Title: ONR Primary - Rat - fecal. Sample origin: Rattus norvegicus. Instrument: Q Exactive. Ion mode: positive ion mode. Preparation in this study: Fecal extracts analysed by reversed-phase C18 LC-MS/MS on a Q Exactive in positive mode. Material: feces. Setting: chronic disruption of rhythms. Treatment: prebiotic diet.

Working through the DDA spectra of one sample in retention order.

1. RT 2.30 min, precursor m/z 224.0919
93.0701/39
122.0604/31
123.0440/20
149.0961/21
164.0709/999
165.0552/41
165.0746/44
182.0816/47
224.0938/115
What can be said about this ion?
The ion is C11H14NO4+. Estimated probability 1.00.
Annotated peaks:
- 224.0938 C11H14NO4+ precursor
- 182.0816 C9H12NO3+ (loss of C2H2O)
- 165.0552 C9H9O3+ (loss of C2H5NO)
- 164.0709 C9H10NO2+ (loss of C2H4O2)

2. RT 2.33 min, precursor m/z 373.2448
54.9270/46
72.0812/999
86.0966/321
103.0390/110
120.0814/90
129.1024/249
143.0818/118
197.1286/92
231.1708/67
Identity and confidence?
C17H33N4O5+; most likely C17H32N4O5 as [M+H]+. No structure assigned. Class: Polypeptides. Estimated probability 0.93.
Annotated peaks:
- 231.1708 C11H23N2O3+ (loss of C6H10N2O2)
- 197.1286 C10H17N2O2+ (loss of C7H16N2O3)
- 143.0818 C6H11N2O2+
- 129.1024 C6H13N2O+
- 120.0814 C8H10N+
- 103.0390 C4H7O3+
- 86.0966 C5H12N+
- 72.0812 C4H10N+

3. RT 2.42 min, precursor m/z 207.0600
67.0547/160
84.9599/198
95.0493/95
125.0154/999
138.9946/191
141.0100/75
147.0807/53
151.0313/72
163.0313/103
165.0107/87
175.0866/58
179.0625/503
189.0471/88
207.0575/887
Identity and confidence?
The ion is C12H12ClO+. Class: Benzene and substituted derivatives. Estimated probability 0.92.
Annotated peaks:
- 207.0575 C12H12ClO+ precursor
- 189.0471 C12H10Cl+ (loss of H2O)
- 179.0625 C11H12Cl+ (loss of CO)
- 165.0107 C9H6ClO+ (loss of C3H6)
- 163.0313 C10H8Cl+ (loss of C2H4O)
- 151.0313 C9H8Cl+ (loss of C3H4O)
- 147.0807 C10H11O+ (loss of C2HCl)
- 141.0100 C7H6ClO+ (loss of C5H6)
- 138.9946 C7H4ClO+ (loss of C5H8)
- 125.0154 C7H6Cl+ (loss of C5H6O)
- 95.0493 C6H7O+ (loss of C6H5Cl)
- 67.0547 C5H7+ (loss of C7H5ClO)

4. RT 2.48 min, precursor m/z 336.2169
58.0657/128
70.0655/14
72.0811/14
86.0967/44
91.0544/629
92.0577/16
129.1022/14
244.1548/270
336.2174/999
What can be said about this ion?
Best ion formula, uncertain: C19H30NO4+. Estimated probability 0.74.
Annotated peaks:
- 336.2174 C19H30NO4+ precursor
- 244.1548 C12H22NO4+ (loss of C7H8)
- 91.0544 C7H7+
- 86.0967 C5H12N+
- 58.0657 C3H8N+

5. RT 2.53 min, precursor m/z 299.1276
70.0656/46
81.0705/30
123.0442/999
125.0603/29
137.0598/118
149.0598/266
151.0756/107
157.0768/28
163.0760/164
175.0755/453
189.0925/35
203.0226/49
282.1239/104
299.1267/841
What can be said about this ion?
The ion is C18H19O4+. Estimated probability 1.00.
Annotated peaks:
- 299.1267 C18H19O4+ precursor
- 175.0755 C11H11O2+ (loss of C7H8O2)
- 163.0760 C10H11O2+ (loss of C8H8O2)
- 151.0756 C9H11O2+ (loss of C9H8O2)
- 149.0598 C9H9O2+ (loss of C9H10O2)
- 137.0598 C8H9O2+ (loss of C10H10O2)
- 123.0442 C7H7O2+ (loss of C11H12O2)

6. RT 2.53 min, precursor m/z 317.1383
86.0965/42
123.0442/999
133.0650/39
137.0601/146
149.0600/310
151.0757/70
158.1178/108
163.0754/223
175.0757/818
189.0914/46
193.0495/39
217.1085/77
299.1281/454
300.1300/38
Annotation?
The ion is C18H21O5+. Estimated probability 1.00.
Annotated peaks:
- 299.1281 C18H19O4+ (loss of H2O)
- 189.0914 C12H13O2+ (loss of C6H8O3)
- 175.0757 C11H11O2+ (loss of C7H10O3)
- 163.0754 C10H11O2+ (loss of C8H10O3)
- 151.0757 C9H11O2+ (loss of C9H10O3)
- 149.0600 C9H9O2+ (loss of C9H12O3)
- 137.0601 C8H9O2+ (loss of C10H12O3)
- 123.0442 C7H7O2+ (loss of C11H14O3)

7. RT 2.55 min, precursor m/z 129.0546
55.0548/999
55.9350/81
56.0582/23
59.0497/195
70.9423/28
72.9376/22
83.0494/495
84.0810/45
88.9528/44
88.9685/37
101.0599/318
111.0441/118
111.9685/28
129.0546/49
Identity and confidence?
C6H9O3+; most likely C6H8O3 as [M+H]+. No structure assigned. Class: Lactones. Estimated probability 0.81.
Annotated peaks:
- 129.0546 C6H9O3+ precursor
- 111.0441 C6H7O2+ (loss of H2O)
- 101.0599 C5H9O2+ (loss of CO)
- 83.0494 C5H7O+ (loss of CH2O2)
- 59.0497 C3H7O+ (loss of C3H2O2)
- 55.0548 C4H7+ (loss of C2H2O3)
Candidates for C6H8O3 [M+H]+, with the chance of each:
- Oxepane-2,7-dione, O=C1CCCCC(=O)O1: 14%
- something else: 86%

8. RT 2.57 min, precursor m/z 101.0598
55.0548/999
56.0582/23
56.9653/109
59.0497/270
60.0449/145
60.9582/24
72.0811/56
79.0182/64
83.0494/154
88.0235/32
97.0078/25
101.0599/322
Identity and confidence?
The ion is C5H9O2+. Class: Lactones. May be an in-source fragment. Estimated probability 1.00.
Annotated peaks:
- 101.0599 C5H9O2+ precursor
- 83.0494 C5H7O+ (loss of H2O)
- 59.0497 C3H7O+ (loss of C2H2O)
- 55.0548 C4H7+ (loss of CH2O2)

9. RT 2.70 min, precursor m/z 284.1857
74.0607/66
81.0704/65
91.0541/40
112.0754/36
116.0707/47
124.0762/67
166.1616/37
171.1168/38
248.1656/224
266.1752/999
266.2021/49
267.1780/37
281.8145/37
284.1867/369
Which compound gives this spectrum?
The ion is C15H26NO4+. Estimated probability 0.99.
Annotated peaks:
- 284.1867 C15H26NO4+ precursor
- 266.1752 C15H24NO3+ (loss of H2O)
- 248.1656 C15H22NO2+ (loss of 2 H2O)
- 124.0762 C7H10NO+ (loss of C8H16O3)
- 116.0707 C5H10NO2+ (loss of C10H16O2)
- 81.0704 C6H9+
- 74.0607 C3H8NO+

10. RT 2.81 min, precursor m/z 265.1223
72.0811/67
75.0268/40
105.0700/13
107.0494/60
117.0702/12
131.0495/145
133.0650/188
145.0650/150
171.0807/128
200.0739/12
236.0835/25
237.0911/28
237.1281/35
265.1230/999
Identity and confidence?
The ion is C18H17O2+. Estimated probability 1.00.
Annotated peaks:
- 265.1230 C18H17O2+ precursor
- 237.1281 C17H17O+ (loss of CO)
- 237.0911 C16H13O2+ (loss of C2H4)
- 236.0835 C16H12O2+•
- 171.0807 C12H11O+ (loss of C6H6O)
- 145.0650 C10H9O+ (loss of C8H8O)
- 133.0650 C9H9O+ (loss of C9H8O)
- 131.0495 C9H7O+ (loss of C9H10O)
- 117.0702 C9H9+ (loss of C9H8O2)
- 107.0494 C7H7O+ (loss of C11H10O)
- 105.0700 C8H9+ (loss of C10H8O2)

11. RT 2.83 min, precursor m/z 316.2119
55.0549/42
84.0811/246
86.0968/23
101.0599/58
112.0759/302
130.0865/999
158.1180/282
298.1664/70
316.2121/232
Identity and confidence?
C16H30NO5+; most likely C16H29NO5 as [M+H]+. No structure assigned. Estimated probability 0.70.
Annotated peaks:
- 316.2121 C16H30NO5+ precursor
- 158.1180 C8H16NO2+ (loss of C8H14O3)
- 130.0865 C6H12NO2+ (loss of C10H18O3)
- 112.0759 C6H10NO+
- 101.0599 C5H9O2+
- 84.0811 C5H10N+
- 55.0549 C4H7+

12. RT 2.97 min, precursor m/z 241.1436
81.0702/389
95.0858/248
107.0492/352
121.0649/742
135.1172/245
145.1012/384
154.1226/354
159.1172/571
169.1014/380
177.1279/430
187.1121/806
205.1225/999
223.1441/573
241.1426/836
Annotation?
The ion is C13H21O4+. Estimated probability 0.99.
Annotated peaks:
- 241.1426 C13H21O4+ precursor
- 205.1225 C13H17O2+ (loss of 2 H2O)
- 187.1121 C13H15O+ (loss of 3 H2O)
- 177.1279 C12H17O+ (loss of CH2O2 + H2O)
- 169.1014 C13H13+ (loss of H8O4)
- 159.1172 C12H15+ (loss of CH6O4)
- 145.1012 C11H13+ (loss of C2H8O4)
- 135.1172 C10H15+ (loss of C3H6O4)
- 121.0649 C8H9O+ (loss of C5H12O3)
- 107.0492 C7H7O+ (loss of C6H14O3)
- 95.0858 C7H11+ (loss of C6H10O4)
- 81.0702 C6H9+ (loss of C7H12O4)

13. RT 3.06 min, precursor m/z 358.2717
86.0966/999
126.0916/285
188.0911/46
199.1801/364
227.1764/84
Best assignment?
C18H36N3O4+; most likely C18H35N3O4 as [M+H]+. No structure assigned. Estimated probability 0.99.
Annotated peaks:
- 227.1764 C12H23N2O2+ (loss of C6H13NO2)
- 199.1801 C11H23N2O+ (loss of C7H13NO3)
- 188.0911 C8H14NO4+ (loss of C10H22N2)
- 126.0916 C7H12NO+
- 86.0966 C5H12N+

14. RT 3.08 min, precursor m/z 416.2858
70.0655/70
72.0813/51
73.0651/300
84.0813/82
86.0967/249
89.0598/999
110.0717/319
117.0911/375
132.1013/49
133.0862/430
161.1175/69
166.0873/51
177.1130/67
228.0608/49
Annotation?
The ion is C18H42NO9+. Class: Organooxygen compounds. Estimated probability 1.00.
Annotated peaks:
- 177.1130 C8H17O4+
- 166.0873 C9H12NO2+
- 161.1175 C8H17O3+
- 133.0862 C6H13O3+
- 117.0911 C6H13O2+
- 89.0598 C4H9O2+
- 73.0651 C4H9O+

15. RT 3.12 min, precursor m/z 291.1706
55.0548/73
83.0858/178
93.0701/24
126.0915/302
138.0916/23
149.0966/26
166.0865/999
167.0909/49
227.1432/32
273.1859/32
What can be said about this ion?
Formula only (level 4): ion C16H23N2O3+; adduct uncertain.
Annotated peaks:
- 166.0865 C9H12NO2+ (loss of C7H11NO)
- 126.0915 C7H12NO+ (loss of C9H11NO2)
- 83.0858 C6H11+
- 55.0548 C4H7+

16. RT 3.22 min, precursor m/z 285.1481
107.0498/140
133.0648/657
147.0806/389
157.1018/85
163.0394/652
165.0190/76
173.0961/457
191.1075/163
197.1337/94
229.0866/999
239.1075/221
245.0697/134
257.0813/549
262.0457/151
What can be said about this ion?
The ion is C18H21O3+. Estimated probability 1.00.
Annotated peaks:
- 239.1075 C16H15O2+ (loss of C2H6O)
- 229.0866 C14H13O3+ (loss of C4H8)
- 197.1337 C15H17+ (loss of C3H4O3)
- 191.1075 C12H15O2+ (loss of C6H6O)
- 173.0961 C12H13O+ (loss of C6H8O2)
- 163.0394 C9H7O3+ (loss of C9H14)
- 157.1018 C12H13+ (loss of C6H8O3)
- 147.0806 C10H11O+ (loss of C8H10O2)
- 133.0648 C9H9O+ (loss of C9H12O2)
- 107.0498 C7H7O+ (loss of C11H14O2)

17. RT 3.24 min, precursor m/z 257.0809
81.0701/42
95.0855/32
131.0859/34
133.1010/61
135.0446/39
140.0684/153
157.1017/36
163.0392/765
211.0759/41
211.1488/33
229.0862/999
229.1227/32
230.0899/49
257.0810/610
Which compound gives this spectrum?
The ion is C15H13O4+. Estimated probability 1.00.
Annotated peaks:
- 257.0810 C15H13O4+ precursor
- 229.0862 C14H13O3+ (loss of CO)
- 211.0759 C14H11O2+ (loss of CH2O2)
- 163.0392 C9H7O3+ (loss of C6H6O)

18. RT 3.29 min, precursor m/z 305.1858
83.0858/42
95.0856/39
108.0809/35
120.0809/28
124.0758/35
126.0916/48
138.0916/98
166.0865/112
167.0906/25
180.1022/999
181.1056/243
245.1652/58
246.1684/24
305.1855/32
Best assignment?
The ion is C17H25N2O3+. Estimated probability 0.98.
Annotated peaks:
- 305.1855 C17H25N2O3+ precursor
- 245.1652 C15H21N2O+ (loss of C2H4O2)
- 180.1022 C10H14NO2+ (loss of C7H11NO)
- 166.0865 C9H12NO2+ (loss of C8H13NO)
- 138.0916 C8H12NO+ (loss of C9H13NO2)
- 126.0916 C7H12NO+ (loss of C10H13NO2)
- 83.0858 C6H11+

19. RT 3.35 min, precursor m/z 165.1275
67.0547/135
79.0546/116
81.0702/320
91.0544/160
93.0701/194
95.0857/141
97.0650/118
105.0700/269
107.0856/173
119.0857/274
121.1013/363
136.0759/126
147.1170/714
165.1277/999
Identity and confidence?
The ion is C11H17O+. Class: Organooxygen compounds. May be an in-source fragment. Estimated probability 1.00.
Annotated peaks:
- 165.1277 C11H17O+ precursor
- 147.1170 C11H15+ (loss of H2O)
- 121.1013 C9H13+ (loss of C2H4O)
- 119.0857 C9H11+ (loss of C2H6O)
- 107.0856 C8H11+ (loss of C3H6O)
- 105.0700 C8H9+ (loss of C3H8O)
- 97.0650 C6H9O+ (loss of C5H8)
- 95.0857 C7H11+ (loss of C4H6O)
- 93.0701 C7H9+ (loss of C4H8O)
- 91.0544 C7H7+ (loss of C4H10O)
- 81.0702 C6H9+ (loss of C5H8O)
- 79.0546 C6H7+ (loss of C5H10O)
- 67.0547 C5H7+ (loss of C6H10O)

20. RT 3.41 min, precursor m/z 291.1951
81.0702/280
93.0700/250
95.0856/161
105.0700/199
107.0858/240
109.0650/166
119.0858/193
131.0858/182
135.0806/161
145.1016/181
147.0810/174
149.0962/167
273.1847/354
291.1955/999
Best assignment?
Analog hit: FA 18:2;O3 | [M+H-2H2O]+ | delta -2.0157 | -H2. Ion formula C18H27O3+. Treat the relationship as a lead only.
Annotated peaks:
- 291.1955 C18H27O3+ precursor
- 273.1847 C18H25O2+ (loss of H2O)
- 149.0962 C10H13O+ (loss of C8H14O2)
- 147.0810 C10H11O+ (loss of C8H16O2)
- 145.1016 C11H13+ (loss of C7H14O3)
- 135.0806 C9H11O+ (loss of C9H16O2)
- 131.0858 C10H11+ (loss of C8H16O3)
- 119.0858 C9H11+ (loss of C9H16O3)
- 109.0650 C7H9O+ (loss of C11H18O2)
- 107.0858 C8H11+ (loss of C10H16O3)
- 105.0700 C8H9+ (loss of C10H18O3)
- 95.0856 C7H11+ (loss of C11H16O3)
- 93.0700 C7H9+ (loss of C11H18O3)
- 81.0702 C6H9+

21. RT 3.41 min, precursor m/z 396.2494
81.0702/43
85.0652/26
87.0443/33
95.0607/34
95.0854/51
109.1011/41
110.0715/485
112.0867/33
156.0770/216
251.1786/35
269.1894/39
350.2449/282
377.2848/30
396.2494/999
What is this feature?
C20H34N3O5+; most likely C20H33N3O5 as [M+H]+. No structure assigned. Class: Carboxylic acids and derivatives. Estimated probability 0.89.
Annotated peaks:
- 396.2494 C20H34N3O5+ precursor
- 350.2449 C19H32N3O3+ (loss of CH2O2)
- 156.0770 C6H10N3O2+
- 112.0867 C5H10N3+
- 110.0715 C5H8N3+
- 109.1011 C8H13+
- 95.0854 C7H11+
- 95.0607 C5H7N2+
- 87.0443 C4H7O2+
- 85.0652 C5H9O+
- 81.0702 C6H9+
Candidates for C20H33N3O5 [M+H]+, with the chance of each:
- O=C(O)CCCCCCCCCCCCC(=O)NC(Cc1cnc[nH]1)C(=O)O (in silico): 15%
- CCCCCCCCCCOC(=O)CCC(=O)NC(Cc1cnc[nH]1)C(=O)O (in silico): 3%
- something else: 82%

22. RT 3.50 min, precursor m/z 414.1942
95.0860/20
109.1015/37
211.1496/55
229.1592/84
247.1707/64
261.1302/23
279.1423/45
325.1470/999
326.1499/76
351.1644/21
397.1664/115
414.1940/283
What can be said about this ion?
Unassigned.

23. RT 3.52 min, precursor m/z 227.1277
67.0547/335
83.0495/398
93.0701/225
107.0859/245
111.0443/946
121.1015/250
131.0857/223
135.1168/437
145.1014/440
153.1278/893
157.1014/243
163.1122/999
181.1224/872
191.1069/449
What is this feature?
The ion is C12H19O4+. Estimated probability 1.00.
Annotated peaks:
- 191.1069 C12H15O2+ (loss of 2 H2O)
- 181.1224 C11H17O2+ (loss of CH2O2)
- 163.1122 C11H15O+ (loss of CH2O2 + H2O)
- 153.1278 C10H17O+ (loss of C2H2O3)
- 145.1014 C11H13+ (loss of CH6O4)
- 135.1168 C10H15+ (loss of C2H4O4)
- 131.0857 C10H11+ (loss of C2H8O4)
- 121.1015 C9H13+ (loss of C3H6O4)
- 111.0443 C6H7O2+ (loss of C6H12O2)
- 107.0859 C8H11+ (loss of C4H8O4)
- 93.0701 C7H9+ (loss of C5H10O4)
- 83.0495 C5H7O+ (loss of C7H12O3)
- 67.0547 C5H7+ (loss of C7H12O4)

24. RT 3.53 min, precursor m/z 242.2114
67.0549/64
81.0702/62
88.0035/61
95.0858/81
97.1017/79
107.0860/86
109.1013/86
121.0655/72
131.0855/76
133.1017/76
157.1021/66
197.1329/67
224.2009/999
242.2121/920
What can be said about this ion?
The ion is C14H28NO2+. Estimated probability 0.99.
Annotated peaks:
- 242.2121 C14H28NO2+ precursor
- 224.2009 C14H26NO+ (loss of H2O)
- 133.1017 C10H13+ (loss of C4H15NO2)
- 131.0855 C10H11+ (loss of C4H17NO2)
- 121.0655 C8H9O+ (loss of C6H19NO)
- 109.1013 C8H13+ (loss of C6H15NO2)
- 107.0860 C8H11+ (loss of C6H17NO2)
- 97.1017 C7H13+ (loss of C7H15NO2)
- 95.0858 C7H11+ (loss of C7H17NO2)
- 81.0702 C6H9+ (loss of C8H19NO2)
- 67.0549 C5H7+ (loss of C9H21NO2)

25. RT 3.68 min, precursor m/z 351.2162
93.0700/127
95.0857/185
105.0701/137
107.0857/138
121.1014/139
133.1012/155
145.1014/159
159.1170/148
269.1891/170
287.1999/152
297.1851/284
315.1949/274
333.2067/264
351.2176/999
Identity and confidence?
C20H31O5+; most likely C20H30O5 as [M+H]+. No structure assigned. Estimated probability 0.88.
Annotated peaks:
- 351.2176 C20H31O5+ precursor
- 333.2067 C20H29O4+ (loss of H2O)
- 315.1949 C20H27O3+ (loss of 2 H2O)
- 297.1851 C20H25O2+ (loss of 3 H2O)
- 159.1170 C12H15+ (loss of C8H16O5)
- 145.1014 C11H13+
- 133.1012 C10H13+
- 121.1014 C9H13+
- 107.0857 C8H11+
- 105.0701 C8H9+
- 95.0857 C7H11+
- 93.0700 C7H9+

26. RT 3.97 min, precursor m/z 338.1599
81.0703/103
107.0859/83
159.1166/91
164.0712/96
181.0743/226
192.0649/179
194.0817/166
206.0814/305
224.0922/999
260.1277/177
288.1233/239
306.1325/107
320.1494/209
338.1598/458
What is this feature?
C17H24NO6+; most likely C17H23NO6 as [M+H]+. No structure assigned. Estimated probability 0.78.
Annotated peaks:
- 338.1598 C17H24NO6+ precursor
- 320.1494 C17H22NO5+ (loss of H2O)
- 288.1233 C16H18NO4+ (loss of CH6O2)
- 260.1277 C15H18NO3+ (loss of C2H6O3)
- 224.0922 C11H14NO4+ (loss of C6H10O2)
- 206.0814 C11H12NO3+ (loss of C6H12O3)
- 194.0817 C10H12NO3+ (loss of C7H12O3)
- 192.0649 C10H10NO3+ (loss of C7H14O3)
- 181.0743 C9H11NO3+•
- 164.0712 C9H10NO2+ (loss of C8H14O4)
- 159.1166 C12H15+ (loss of C5H9NO6)
- 107.0859 C8H11+
- 81.0703 C6H9+

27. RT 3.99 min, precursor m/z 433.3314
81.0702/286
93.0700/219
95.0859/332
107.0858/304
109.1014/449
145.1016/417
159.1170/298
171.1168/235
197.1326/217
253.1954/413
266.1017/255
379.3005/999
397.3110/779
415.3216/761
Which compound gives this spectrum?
Level 3: related to the [M+H-H2O]+ ion of 5beta-Bufol, CC(CCCC(C)(O)CO)C1CCC2C3C(O)CC4CC(O)CCC4(C)C3CC(O)C12C, with -H2 (-2.0157 Da). That gives C27H45O4+. The link is tentative.
Annotated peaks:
- 415.3216 C27H43O3+ (loss of H2O)
- 397.3110 C27H41O2+ (loss of 2 H2O)
- 379.3005 C27H39O+ (loss of 3 H2O)
- 197.1326 C15H17+
- 171.1168 C13H15+
- 159.1170 C12H15+
- 145.1016 C11H13+
- 109.1014 C8H13+
- 107.0858 C8H11+
- 95.0859 C7H11+
- 93.0700 C7H9+

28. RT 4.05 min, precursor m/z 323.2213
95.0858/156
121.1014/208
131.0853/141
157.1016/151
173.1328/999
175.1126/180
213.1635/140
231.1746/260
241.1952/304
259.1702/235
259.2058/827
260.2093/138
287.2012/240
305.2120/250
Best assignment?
The ion is C19H31O4+. Estimated probability 0.99.
Annotated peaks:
- 305.2120 C19H29O3+ (loss of H2O)
- 287.2012 C19H27O2+ (loss of 2 H2O)
- 259.2058 C18H27O+ (loss of CH2O2 + H2O)
- 259.1702 C17H23O2+ (loss of C2H8O2)
- 241.1952 C18H25+ (loss of CH6O4)
- 231.1746 C16H23O+ (loss of C3H8O3)
- 213.1635 C16H21+ (loss of C3H10O4)
- 175.1126 C12H15O+ (loss of C7H16O3)
- 173.1328 C13H17+ (loss of C6H14O4)
- 157.1016 C12H13+ (loss of C7H18O4)
- 131.0853 C10H11+ (loss of C9H20O4)
- 121.1014 C9H13+
- 95.0858 C7H11+

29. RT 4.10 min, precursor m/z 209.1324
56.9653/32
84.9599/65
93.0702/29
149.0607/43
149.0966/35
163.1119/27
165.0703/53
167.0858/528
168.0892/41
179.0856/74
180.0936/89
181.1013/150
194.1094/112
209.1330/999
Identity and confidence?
The ion is C16H17+. Estimated probability 0.99.
Annotated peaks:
- 209.1330 C16H17+ precursor
- 194.1094 C15H14+•
- 181.1013 C14H13+ (loss of C2H4)
- 180.0936 C14H12+•
- 179.0856 C14H11+ (loss of C2H6)
- 167.0858 C13H11+ (loss of C3H6)
- 165.0703 C13H9+ (loss of C3H8)
- 93.0702 C7H9+ (loss of C9H8)

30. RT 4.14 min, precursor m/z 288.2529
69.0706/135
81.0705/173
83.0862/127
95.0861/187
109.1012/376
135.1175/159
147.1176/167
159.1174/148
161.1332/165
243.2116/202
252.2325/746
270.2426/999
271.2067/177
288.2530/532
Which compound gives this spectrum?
C16H34NO3+; most likely C16H33NO3 as [M+H]+. No structure assigned. Estimated probability 0.91.
Annotated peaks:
- 288.2530 C16H34NO3+ precursor
- 270.2426 C16H32NO2+ (loss of H2O)
- 252.2325 C16H30NO+ (loss of 2 H2O)
- 147.1176 C11H15+ (loss of C5H19NO3)
- 135.1175 C10H15+ (loss of C6H19NO3)
- 109.1012 C8H13+ (loss of C8H21NO3)
- 95.0861 C7H11+ (loss of C9H23NO3)
- 83.0862 C6H11+
- 81.0705 C6H9+
- 69.0706 C5H9+

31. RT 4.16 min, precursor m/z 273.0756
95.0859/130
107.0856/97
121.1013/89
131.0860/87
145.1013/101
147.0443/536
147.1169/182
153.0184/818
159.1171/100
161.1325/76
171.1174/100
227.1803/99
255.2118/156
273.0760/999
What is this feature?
The ion is C15H13O5+. Estimated probability 1.00.
Annotated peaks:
- 273.0760 C15H13O5+ precursor
- 153.0184 C7H5O4+ (loss of C8H8O)
- 147.0443 C9H7O2+ (loss of C6H6O3)
Candidates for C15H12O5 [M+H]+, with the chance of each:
- Naringenin chalcone, O=C(C=Cc1ccc(O)cc1)c1c(O)cc(O)cc1O: 16%
- naringenin, O=C1CC(c2ccc(O)cc2)Oc2cc(O)cc(O)c21: 4%
- something else: 80%

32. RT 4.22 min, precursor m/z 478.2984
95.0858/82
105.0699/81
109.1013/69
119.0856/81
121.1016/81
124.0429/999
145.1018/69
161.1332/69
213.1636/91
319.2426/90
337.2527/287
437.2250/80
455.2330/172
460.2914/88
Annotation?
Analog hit: taurohyocholic acid | CC(CCC(=O)NCCS(=O)(=O)O)C1CCC2C3C(O)C(O)C4CC(O)CCC4(C)C3CCC12C | [M+H-2H2O]+ | delta -1.9793 | +CH2 -O. Ion formula C27H44NO4S+. Treat the relationship as a lead only.
Annotated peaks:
- 337.2527 C24H33O+ (loss of C3H11NO3S)
- 319.2426 C24H31+ (loss of C3H13NO4S)
- 213.1636 C16H21+
- 161.1332 C12H17+
- 145.1018 C11H13+
- 124.0429 C3H10NO2S+
- 121.1016 C9H13+
- 119.0856 C9H11+
- 109.1013 C8H13+
- 105.0699 C8H9+
- 95.0858 C7H11+

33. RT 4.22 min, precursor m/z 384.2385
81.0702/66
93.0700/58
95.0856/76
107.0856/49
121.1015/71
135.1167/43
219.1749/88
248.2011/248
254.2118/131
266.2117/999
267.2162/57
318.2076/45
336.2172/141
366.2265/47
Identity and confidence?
Best ion formula, uncertain: C20H34NO6+. Estimated probability 0.76.
Annotated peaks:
- 336.2172 C19H30NO4+ (loss of CH4O2)
- 318.2076 C19H28NO3+ (loss of CH6O3)
- 266.2117 C16H28NO2+ (loss of C4H6O4)
- 254.2118 C15H28NO2+ (loss of C5H6O4)
- 248.2011 C16H26NO+ (loss of C4H8O5)
- 219.1749 C15H23O+ (loss of C5H11NO5)
- 135.1167 C10H15+
- 121.1015 C9H13+
- 107.0856 C8H11+
- 95.0856 C7H11+
- 93.0700 C7H9+
- 81.0702 C6H9+
